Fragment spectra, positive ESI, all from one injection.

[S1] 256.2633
55.017 100 C3H3O+
57.070 67 C4H9+ loss of C12H25NO
58.037 53
57.033 51 C3H5O+ loss of C13H29N
70.065 50 C4H8N+ loss of C12H26O
77.037 49
153.069 30
67.052 25
91.056 23
56.051 19
Result: The ion is C16H34NO+. Confidence 0.98. RT 5.9 min.

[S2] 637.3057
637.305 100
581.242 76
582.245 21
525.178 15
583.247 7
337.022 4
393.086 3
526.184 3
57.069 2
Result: Not annotated. RT 7.1 min.

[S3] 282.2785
57.070 100 C4H9+
55.054 91 C4H7+
155.083 46
69.070 35 C5H9+
72.045 32
58.073 32
60.081 30 C3H10N+
182.820 26
71.086 25 C5H11+
74.060 24 C3H8NO+
Result: The ion is C18H36NO+. Confidence 0.99. RT 6.4 min.

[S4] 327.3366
327.336 100 precursor
57.070 57 C4H9+
130.158 33 C8H20N+ loss of C12H23NO
71.085 30 C5H11+
186.220 28 C12H28N+ loss of C8H15NO
116.143 22 C7H18N+
172.205 13 C11H26N+ loss of C9H17NO
144.173 9 C9H22N+ loss of C11H21NO
163.076 8
173.208 7
Result: Ion C20H43N2O+, likely [M+H]+ of C20H42N2O; structure open. Class: Organic carbonic acids and derivatives. Confidence 0.94. RT 7.3 min.
Possible structures for C20H42N2O [M+H]+ (probability): 1-dodecyl-3-heptylurea, CCCCCCCCCCCCNC(=O)NCCCCCCC: 0.50; something else: 0.50

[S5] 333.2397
149.132 100 C11H17+ loss of C8H17NaO3
135.117 72 C10H15+ loss of C9H19NaO3
333.239 40 precursor
103.052 35
57.069 34 C4H9+
95.084 33
161.131 33 C12H17+ loss of C7H17NaO3
163.149 31
109.027 29 C6H5O2+
79.054 27 C6H7+
Result: The ion is C19H34NaO3+. This ion alone may not settle the call. Confidence 0.96. RT 6.5 min.

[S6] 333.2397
55.054 100 C4H7+
57.069 47 C4H9+
69.070 35 C5H9+
67.055 31 C5H7+
97.100 27 C7H13+
107.087 21
79.054 19 C6H7+
141.968 17
138.101 17
185.131 13
Result: The ion is C19H34NaO3+. This ion alone may not settle the call. Confidence 0.97. RT 6.5 min.

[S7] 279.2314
55.054 100 C4H7+
55.018 81 C3H3O+
69.070 49 C5H9+
57.070 21 C4H9+
67.053 21 C5H7+
83.048 20
77.038 15 C6H5+
95.084 15
65.038 13 C5H5+
79.054 13 C6H7+
Result: The ion is C18H31O2+. Confidence 1.00. RT 6.5 min.

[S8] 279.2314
55.054 100 C4H7+
77.038 90 C6H5+
55.018 77 C3H3O+
78.041 29
57.069 20 C4H9+
67.054 19 C5H7+
51.023 17 C4H3+
56.057 16
133.020 16
65.037 14
Result: The ion is C18H31O2+. Confidence 0.94. RT 6.5 min.

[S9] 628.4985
89.060 100 C4H9O2+
133.086 65 C6H13O3+
611.473 55 C32H67O10+ loss of NH3
628.498 43 precursor
57.070 36 C4H9+
285.277 32 C18H37O2+
329.306 29 C23H39N+•
265.164 25 C12H25O6+
71.086 23 C5H11+
178.113 14
Result: The ion is C32H70NO10+. Confidence 0.98. RT 6.2 min.

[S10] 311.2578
67.054 100 C5H7+
55.054 81 C4H7+
77.038 58 C6H5+
55.019 58 C3H3O+
81.068 55
93.068 50
57.069 41 C4H9+
91.054 41 C7H7+
127.056 29
180.092 17
Result: The ion is C19H35O3+. Confidence 1.00. RT 6.5 min.
Possible structures for C19H34O3 [M+H]+ (probability): S-Methoprene, COC(C)(C)CCCC(C)CC=CC(C)=CC(=O)OC(C)C: 0.24; 2-hydroxyheptadeca-3,16-dienyl acetate, C=CCCCCCCCCCCCC=CC(O)COC(C)=O: 0.07; something else: 0.69

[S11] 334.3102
95.085 100 C7H11+
123.116 64 C9H15+
109.100 56 C8H13+
235.205 33 C16H27O+ loss of C6H13N
317.279 32
137.131 29 C10H17+ loss of C12H23NO
270.159 27
97.100 23 C7H13+
89.059 23
131.086 20
Result: The ion is C22H40NO+. Confidence 0.97. RT 7.1 min.

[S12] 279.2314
69.070 100 C5H9+
55.018 97 C3H3O+
83.086 84 C6H11+ loss of C12H20O2
55.055 84
67.055 78 C5H7+
109.101 78 C8H13+ loss of C10H18O2
57.070 70 C4H9+
121.100 62 C9H13+ loss of C9H18O2
153.126 60
97.064 53 C6H9O+ loss of C12H22O
Result: The ion is C18H31O2+. Confidence 1.00. RT 6.5 min.

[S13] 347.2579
67.054 100 C5H7+
123.043 68 C7H7O2+
55.019 47
95.048 42 C6H7O+
111.043 39 C6H7O2+
132.080 39
105.070 37 C8H9+
95.085 27 C7H11+
93.070 25 C7H9+
119.084 22 C9H11+
Result: The ion is C22H35O3+. Confidence 0.99. RT 5.9 min.

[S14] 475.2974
251.046 100 C12H12O4P+
57.070 50 C4H9+
307.109 20 C16H20O4P+ loss of C12H24
252.049 15
308.111 6
58.073 5
69.070 4
77.038 3
175.014 2
147.117 2
Result: Ion C28H44O4P+, likely [M+H]+ of C28H43O4P; structure open. Confidence 0.97. RT 7.0 min.
Possible structures for C28H43O4P [M+H]+ (probability): bis(2,4-ditert-butylphenyl) hydrogen phosphate, CC(C)(C)c1ccc(OP(=O)(O)Oc2ccc(C(C)(C)C)cc2C(C)(C)C)c(C(C)(C)C)c1: 0.40; CC(C)(C)CC(C)(C)c1ccc(OP(=O)(O)Oc2ccc(C(C)(C)CC(C)(C)C)cc2)cc1: 0.12; bis(2,6-ditert-butylphenyl) hydrogen phosphate, CC(C)(C)c1cccc(C(C)(C)C)c1OP(=O)(O)Oc1c(C(C)(C)C)cccc1C(C)(C)C: 0.06; bis(4-tert-butylphenyl) 2-ethylhexyl phosphate, CCCCC(CC)COP(=O)(Oc1ccc(C(C)(C)C)cc1)Oc1ccc(C(C)(C)C)cc1: 0.04; bis(3,5-ditert-butylphenyl) hydrogen phosphate, CC(C)(C)c1cc(OP(=O)(O)Oc2cc(C(C)(C)C)cc(C(C)(C)C)c2)cc(C(C)(C)C)c1: 0.03; something else: 0.35

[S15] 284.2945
284.295 100 precursor
60.044 70 C2H6NO+
71.086 24 C5H11+
89.060 17
57.071 17 C4H9+
144.135 11
253.154 9
197.130 9
133.100 8
83.086 7 C6H11+
Result: The ion is C18H38NO+. Confidence 0.98. RT 7.2 min.

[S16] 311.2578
55.054 100 C4H7+
57.070 87 C4H9+
81.069 78 C6H9+
67.053 74 C5H7+
95.086 51 C7H11+
57.033 50 C3H5O+
69.070 33 C5H9+
60.081 28
119.085 25 C9H11+ loss of C10H24O3
93.069 22 C7H9+
Result: The ion is C19H35O3+. Confidence 1.00. RT 6.5 min.
Possible structures for C19H34O3 [M+H]+ (probability): S-Methoprene, COC(C)(C)CCCC(C)CC=CC(C)=CC(=O)OC(C)C: 0.14; something else: 0.86

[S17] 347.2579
67.054 100 C5H7+
123.043 85 C7H7O2+
55.018 76 C3H3O+
57.070 59 C4H9+
119.085 37 C9H11+
81.069 36 C6H9+
91.053 36
95.085 33 C7H11+
105.070 31 C8H9+
95.048 27 C6H7O+
Result: The ion is C22H35O3+. Confidence 0.99. RT 5.9 min.

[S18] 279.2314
67.054 100 C5H7+
201.046 92
69.069 90 C5H9+
93.069 54 C7H9+ loss of C11H22O2
71.086 49 C5H11+
55.018 46 C3H3O+
95.085 38 C7H11+ loss of C11H20O2
81.071 38
83.086 36 C6H11+ loss of C12H20O2
137.131 31
Result: The ion is C18H31O2+. Confidence 0.99. RT 6.4 min.

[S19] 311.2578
55.054 100 C4H7+
67.054 80 C5H7+
55.018 71 C3H3O+
69.070 66 C5H9+
79.053 55 C6H7+
105.069 26 C8H9+
60.080 25
95.087 24
81.071 23
53.038 22 C4H5+
Result: The ion is C19H35O3+. Confidence 0.99. RT 6.5 min.

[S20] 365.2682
123.079 100 C8H11O+
165.091 43 C10H13O2+
151.075 31 C9H11O2+
81.068 26
109.063 24
55.055 24 C4H7+
166.097 15 C10H14O2+•
124.085 13
67.052 12
152.082 12 C9H12O2+•
Result: The ion is C22H37O4+. Confidence 0.98. RT 6.0 min.
Possible structures (probability): misoprostol, CCCCC(C)(O)CC=CC1C(O)CC(=O)C1CCCCCCC(=O)OC as [M+H-H2O]+: 0.24; CCCCCCC#CC1C(O)CC(=O)C1CCCCCCC(=O)OCC as [M+H]+: 0.07; C=C(CC(=O)C(C)=CCCCC1(CO)OC1CCC(C)=CCO)C(C)C as [M+H]+ (in silico): 0.03; something else: 0.66

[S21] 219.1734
77.038 100 C6H5+ loss of C9H18O
91.054 57 C7H7+ loss of C8H16O
65.039 56 C5H5+ loss of C10H18O
117.067 32
115.054 28 C9H7+ loss of C6H16O
79.054 26 C6H7+ loss of C9H16O
105.069 25 C8H9+ loss of C7H14O
80.058 24
132.050 20
78.045 17 C6H6+•
Result: The ion is C15H23O+. Confidence 0.99. RT 6.0 min.

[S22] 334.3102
67.055 100 C5H7+
95.085 67 C7H11+
81.069 65 C6H9+
55.054 52 C4H7+
79.054 34 C6H7+
107.084 32 C8H11+
184.098 24
92.057 24
93.071 22
109.066 21
Result: The ion is C22H40NO+. Confidence 0.97. RT 7.1 min.

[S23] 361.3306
89.059 100
57.070 93 C4H9+
71.085 58 C5H11+
251.045 48
100.075 20
87.045 15
55.055 15
161.119 14
211.145 12
83.086 10 C6H11+
Result: Ion C21H45O4+, likely [M+H]+ of C21H44O4; structure open. Class: Organooxygen compounds. Confidence 0.95. RT 7.2 min.
Possible structures for C21H44O4 [M+H]+ (probability): 2-[2-(2-pentadecoxyethoxy)ethoxy]ethanol, CCCCCCCCCCCCCCCOCCOCCOCCO: 0.45; 2-methoxy-3-(12-pentoxydodecoxy)propan-1-ol, CCCCCOCCCCCCCCCCCCOCC(CO)OC: 0.04; something else: 0.51

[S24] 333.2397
55.054 100 C4H7+
119.085 41 C9H11+
109.027 41
55.018 38 C3H3O+
95.084 37
149.131 35 C11H17+ loss of C8H17NaO3
101.060 31 C5H9O2+
174.113 31
150.007 26
172.111 25
Result: The ion is C19H34NaO3+. This ion alone may not settle the call. Confidence 0.97. RT 6.5 min.

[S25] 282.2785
57.070 100 C4H9+
55.055 51 C4H7+
118.063 29
81.069 27
56.942 20
79.053 19
155.085 14
113.901 11
60.081 11 C3H10N+
80.967 10
Result: The ion is C18H36NO+. Confidence 0.94. RT 6.5 min.

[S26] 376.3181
107.048 100 C7H7O+
57.070 80 C4H9+
55.054 76 C4H7+
117.068 72
77.039 60
93.031 47 C4H6NaO+
75.026 43
155.085 41
96.089 41
103.053 40 C8H7+
Result: The ion is C22H43NNaO2+. This ion alone may not settle the call. Confidence 0.90. RT 6.6 min.

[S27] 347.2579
123.043 100 C7H7O2+
111.043 39 C6H7O2+
165.090 38 C10H13O2+ loss of C12H22O
81.070 37 C6H9+
273.256 25 C20H33+ loss of C2H2O3
109.101 24 C8H13+
140.039 23
149.095 20 C10H13O+ loss of C12H22O2
95.085 20 C7H11+
189.125 19
Result: The ion is C22H35O3+. Confidence 0.93. RT 5.9 min.

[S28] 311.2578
55.018 100 C3H3O+
55.054 59 C4H7+
69.069 58 C5H9+
67.055 34
95.085 32 C7H11+
81.068 24
57.070 19 C4H9+
97.064 17 C6H9O+
91.054 16 C7H7+
211.148 15
Result: The ion is C19H35O3+. Confidence 0.99. RT 6.5 min.

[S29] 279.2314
55.018 100 C3H3O+
69.070 94 C5H9+
67.055 47 C5H7+
95.085 39 C7H11+ loss of C11H20O2
55.054 36 C4H7+
153.127 34 C10H17O+ loss of C8H14O
109.100 32 C8H13+ loss of C10H18O2
81.069 30 C6H9+ loss of C12H22O2
79.054 19 C6H7+
135.080 17 C9H11O+ loss of C9H20O
Result: The ion is C18H31O2+. Confidence 1.00. RT 6.5 min.

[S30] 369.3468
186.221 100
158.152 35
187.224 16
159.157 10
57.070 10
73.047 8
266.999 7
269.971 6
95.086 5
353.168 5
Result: No confident match or formula. RT 6.0 min.

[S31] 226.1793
55.054 100 C4H7+ loss of C9H17NO2
91.054 50 C7H7+ loss of C6H17NO2
81.068 50
95.083 37
69.070 30 C5H9+ loss of C8H15NO2
67.054 29 C5H7+ loss of C8H17NO2
77.039 22 C6H5+ loss of C7H19NO2
57.070 22 C4H9+ loss of C9H15NO2
53.037 19
97.065 18 C6H9O+ loss of C7H15NO
Result: The ion is C13H24NO2+. Confidence 1.00. RT 7.1 min.

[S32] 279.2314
55.018 100 C3H3O+
69.070 96 C5H9+
55.055 57 C4H7+
77.038 38 C6H5+
91.054 27 C7H7+ loss of C11H24O2
201.047 26
95.085 22 C7H11+ loss of C11H20O2
93.069 21 C7H9+ loss of C11H22O2
79.053 20 C6H7+
83.051 18
Result: The ion is C18H31O2+. Confidence 1.00. RT 6.5 min.

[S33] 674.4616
545.309 100 C31H45O8+ loss of C8H19N
489.247 97 C27H37O8+ loss of C12H27N
323.185 86 C18H27O5+
527.299 69
433.188 57
528.305 52 C31H44O7+•
434.188 48
471.235 47
415.173 40
267.124 35 C17H17NO2+•
Result: The ion is C39H64NO8+. Class: Benzene and substituted derivatives. Confidence 0.94. RT 6.7 min.

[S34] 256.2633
256.262 100 precursor
88.076 23 C4H10NO+ loss of C12H24
102.091 19 C5H12NO+ loss of C11H22
57.071 17 C4H9+ loss of C12H25NO
184.169 9 C11H22NO+ loss of C5H12
83.086 8
213.129 7
116.104 7
89.079 6
67.054 5 C5H7+ loss of C11H27NO
Result: Ion C16H34NO+, likely [M+H]+ of C16H33NO; structure open. Confidence 0.92. RT 5.9 min.

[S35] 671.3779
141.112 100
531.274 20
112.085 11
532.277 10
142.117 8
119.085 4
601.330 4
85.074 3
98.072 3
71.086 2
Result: No confident match or formula. RT 6.8 min.

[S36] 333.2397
95.085 100 C7H11+
55.054 80 C4H7+
78.040 53
93.068 52
77.037 50
67.054 45 C5H7+
109.099 44
83.049 41 C5H7O+
95.049 39 C6H7O+
107.083 36
Result: The ion is C19H34NaO3+. This ion alone may not settle the call. Confidence 0.98. RT 6.5 min.

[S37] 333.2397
91.053 100 C7H7+
129.070 74 C10H9+
77.036 69
175.076 56
107.085 54 C8H11+
84.961 51
105.069 33 C8H9+
135.080 33 C9H11O+ loss of C10H23NaO2
128.061 22
115.050 19
Result: The ion is C19H34NaO3+. This ion alone may not settle the call. Confidence 0.97. RT 6.5 min.

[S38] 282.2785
57.070 100 C4H9+
55.054 55 C4H7+
69.070 51 C5H9+
93.070 23 C7H9+ loss of C11H27NO
71.048 20
91.054 18 C7H7+ loss of C11H29NO
119.084 17
79.053 14
239.140 14
96.089 14
Result: The ion is C18H36NO+. Class: Fatty Acyls. Confidence 1.00. RT 6.3 min.

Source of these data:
Sample origin: Tunicata
Mass spectrometer: 6545 Q-TOF LC/MS
Preparation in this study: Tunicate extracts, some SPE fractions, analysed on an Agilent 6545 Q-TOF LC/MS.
Method: Agilent 6545 Q-TOF LC/MS
Material: tunicate
Data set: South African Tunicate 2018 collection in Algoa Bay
Tags: tunicate, Didemnum, lissoclinum, Proteobacteria, Natural Product, South African
